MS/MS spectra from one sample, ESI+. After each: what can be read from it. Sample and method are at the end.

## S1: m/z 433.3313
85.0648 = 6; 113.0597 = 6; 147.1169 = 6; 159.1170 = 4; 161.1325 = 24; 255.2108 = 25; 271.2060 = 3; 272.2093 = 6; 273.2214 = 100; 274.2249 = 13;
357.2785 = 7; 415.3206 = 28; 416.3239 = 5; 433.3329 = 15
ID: Likely formula C27H44O4 ([M+H]+, ion C27H45O4+). Estimated probability 0.96. Eluted at 6.5 min.
Fragment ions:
85.0648 C5H9O+
113.0597 C6H9O2+
147.1169 C11H15+
161.1325 C12H17+
255.2108 C19H27+
273.2214 C19H29O+
357.2785 C24H37O2+ (C3H8O2 lost)
415.3206 C27H43O3+ (H2O lost)
433.3329 C27H45O4+ precursor

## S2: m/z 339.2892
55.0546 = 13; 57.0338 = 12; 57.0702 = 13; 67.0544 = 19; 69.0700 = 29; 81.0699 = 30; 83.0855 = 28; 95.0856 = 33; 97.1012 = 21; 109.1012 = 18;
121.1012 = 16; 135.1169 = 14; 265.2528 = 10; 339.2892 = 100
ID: The ion is C21H39O3+. Likely class: Glycerolipids. Estimated probability 1.00. Eluted at 6.4 min.
Fragment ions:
55.0546 C4H7+
57.0338 C3H5O+
57.0702 C4H9+
67.0544 C5H7+
69.0700 C5H9+
81.0699 C6H9+
83.0855 C6H11+
95.0856 C7H11+
97.1012 C7H13+
109.1012 C8H13+
121.1012 C9H13+
135.1169 C10H15+
265.2528 C18H33O+ (C3H6O2 lost)
339.2892 C21H39O3+ precursor

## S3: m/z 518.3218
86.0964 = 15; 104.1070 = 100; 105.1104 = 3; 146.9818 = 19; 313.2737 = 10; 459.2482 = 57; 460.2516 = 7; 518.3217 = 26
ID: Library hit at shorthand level: LPC 16:0 | C24H50NO7P | [M+Na]+. (lysophosphatidylcholine). Eluted at 6.4 min.
Fragment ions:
86.0964 C5H12N+
104.1070 C5H14NO+
146.9818 C2H5NaO4P+
313.2737 C19H37O3+
459.2482 C21H41NaO7P+ (C3H9N lost)
518.3217 C24H50NNaO7P+ precursor

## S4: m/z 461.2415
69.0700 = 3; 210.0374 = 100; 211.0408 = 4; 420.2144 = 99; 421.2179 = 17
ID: No confident match or formula. Eluted at 6.4 min.

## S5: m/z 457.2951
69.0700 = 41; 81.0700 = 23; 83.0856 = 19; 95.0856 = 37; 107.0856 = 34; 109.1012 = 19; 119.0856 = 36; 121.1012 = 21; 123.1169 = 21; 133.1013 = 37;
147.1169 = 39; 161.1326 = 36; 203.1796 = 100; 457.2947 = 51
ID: The ion is C28H41O5+. Estimated probability 0.99. Eluted at 6.5 min.
Fragment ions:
69.0700 C5H9+
81.0700 C6H9+
83.0856 C6H11+
95.0856 C7H11+
107.0856 C8H11+
109.1012 C8H13+
119.0856 C9H11+
121.1012 C9H13+
123.1169 C9H15+
133.1013 C10H13+
147.1169 C11H15+
161.1326 C12H17+
203.1796 C15H23+
457.2947 C28H41O5+ precursor

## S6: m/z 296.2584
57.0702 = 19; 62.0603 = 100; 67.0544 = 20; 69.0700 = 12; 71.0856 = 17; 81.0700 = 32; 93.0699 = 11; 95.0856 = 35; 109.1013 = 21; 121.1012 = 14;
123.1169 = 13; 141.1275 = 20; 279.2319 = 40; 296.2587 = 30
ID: N-acylethanolamine; NAE 16:2; C18H33NO2; [M+H]+. Double-bond position and branching are not determined. Eluted at 6.5 min.
Fragment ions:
57.0702 C4H9+
62.0603 C2H8NO+
67.0544 C5H7+
69.0700 C5H9+
71.0856 C5H11+
81.0700 C6H9+
93.0699 C7H9+
95.0856 C7H11+
109.1013 C8H13+
121.1012 C9H13+
123.1169 C9H15+
141.1275 C9H17O+
279.2319 C18H31O2+ (NH3 lost)
296.2587 C18H34NO2+ precursor

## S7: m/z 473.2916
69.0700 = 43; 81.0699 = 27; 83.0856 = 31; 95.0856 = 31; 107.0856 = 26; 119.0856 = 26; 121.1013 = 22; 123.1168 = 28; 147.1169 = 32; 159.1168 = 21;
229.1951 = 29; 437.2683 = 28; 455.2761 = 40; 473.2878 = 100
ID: The ion is C28H41O6+. Estimated probability 0.92. Eluted at 6.4 min.
Fragment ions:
69.0700 C5H9+
81.0699 C6H9+
83.0856 C6H11+
95.0856 C7H11+
107.0856 C8H11+
119.0856 C9H11+
121.1013 C9H13+
123.1168 C9H15+
147.1169 C11H15+
159.1168 C12H15+
229.1951 C17H25+
437.2683 C28H37O4+ (2 H2O lost)
473.2878 C28H41O6+ precursor

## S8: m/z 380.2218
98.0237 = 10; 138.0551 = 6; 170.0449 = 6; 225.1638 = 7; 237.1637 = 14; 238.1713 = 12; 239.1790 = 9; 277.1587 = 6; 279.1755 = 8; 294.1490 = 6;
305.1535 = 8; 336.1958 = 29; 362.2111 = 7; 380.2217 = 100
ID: The ion is C24H30NO3+. Estimated probability 0.97. Eluted at 6.4 min.
Fragment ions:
98.0237 C4H4NO2+
138.0551 C7H8NO2+
225.1638 C17H21+
237.1637 C18H21+
238.1713 C18H22+•
239.1790 C18H23+
277.1587 C20H21O+
294.1490 C19H20NO2+ (C5H10O lost)
305.1535 C21H21O2+ (C3H9NO lost)
336.1958 C22H26NO2+ (C2H4O lost)
362.2111 C24H28NO2+ (H2O lost)
380.2217 C24H30NO3+ precursor

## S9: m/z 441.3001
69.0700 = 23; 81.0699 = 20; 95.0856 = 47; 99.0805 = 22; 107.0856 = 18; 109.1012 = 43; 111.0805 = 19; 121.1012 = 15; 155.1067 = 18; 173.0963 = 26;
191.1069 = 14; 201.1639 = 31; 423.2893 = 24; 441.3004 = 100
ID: The ion is C28H41O4+. Likely class: Steroids and steroid derivatives. Estimated probability 0.99. Eluted at 6.5 min.
Fragment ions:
69.0700 C5H9+
81.0699 C6H9+
95.0856 C7H11+
99.0805 C6H11O+
107.0856 C8H11+
109.1012 C8H13+
111.0805 C7H11O+
121.1012 C9H13+
155.1067 C9H15O2+
173.0963 C12H13O+
191.1069 C12H15O2+
201.1639 C15H21+
423.2893 C28H39O3+ (H2O lost)
441.3004 C28H41O4+ precursor

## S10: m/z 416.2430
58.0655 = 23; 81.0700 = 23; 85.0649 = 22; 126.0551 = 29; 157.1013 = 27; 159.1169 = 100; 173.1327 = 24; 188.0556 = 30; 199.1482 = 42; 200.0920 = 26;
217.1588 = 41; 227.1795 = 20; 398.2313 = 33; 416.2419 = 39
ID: Likely formula C24H33NO5 ([M+H]+, ion C24H34NO5+). Estimated probability 0.96. Eluted at 6.4 min.
Fragment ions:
58.0655 C3H8N+
81.0700 C6H9+
85.0649 C5H9O+
126.0551 C6H8NO2+
157.1013 C12H13+
159.1169 C12H15+
173.1327 C13H17+
188.0556 C7H10NO5+
199.1482 C15H19+
200.0920 C9H14NO4+
217.1588 C15H21O+
227.1795 C17H23+
416.2419 C24H34NO5+ precursor

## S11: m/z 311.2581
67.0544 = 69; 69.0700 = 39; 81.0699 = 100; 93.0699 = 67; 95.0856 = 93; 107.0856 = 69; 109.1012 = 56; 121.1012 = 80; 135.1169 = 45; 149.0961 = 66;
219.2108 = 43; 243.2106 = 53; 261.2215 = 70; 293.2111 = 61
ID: The ion is C19H35O3+. Estimated probability 1.00. Eluted at 6.5 min.
Fragment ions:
67.0544 C5H7+
69.0700 C5H9+
81.0699 C6H9+
93.0699 C7H9+
95.0856 C7H11+
107.0856 C8H11+
109.1012 C8H13+
121.1012 C9H13+
135.1169 C10H15+
149.0961 C10H13O+
219.2108 C16H27+ (C3H8O3 lost)
243.2106 C18H27+ (CH8O3 lost)
261.2215 C18H29O+ (CH6O2 lost)

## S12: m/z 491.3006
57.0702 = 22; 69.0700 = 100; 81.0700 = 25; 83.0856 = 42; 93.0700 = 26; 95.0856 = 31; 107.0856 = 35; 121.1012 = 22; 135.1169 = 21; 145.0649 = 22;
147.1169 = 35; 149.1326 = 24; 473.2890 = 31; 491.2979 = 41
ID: The ion is C28H43O7+. Estimated probability 0.97. Eluted at 6.4 min.
Fragment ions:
57.0702 C4H9+
69.0700 C5H9+
81.0700 C6H9+
83.0856 C6H11+
93.0700 C7H9+
95.0856 C7H11+
107.0856 C8H11+
121.1012 C9H13+
135.1169 C10H15+
145.0649 C10H9O+
147.1169 C11H15+
149.1326 C11H17+
473.2890 C28H41O6+ (H2O lost)
491.2979 C28H43O7+ precursor

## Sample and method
Organism: Alternaria
Instrument: Q Exactive
Run details: time: 3 weeks; method: C18 reverse phase, positive ESI, Q Exactive; material: fungal culture extract; extract: ethyl acetate
Project: Chemical and Genetic Fungal Diversity
Repository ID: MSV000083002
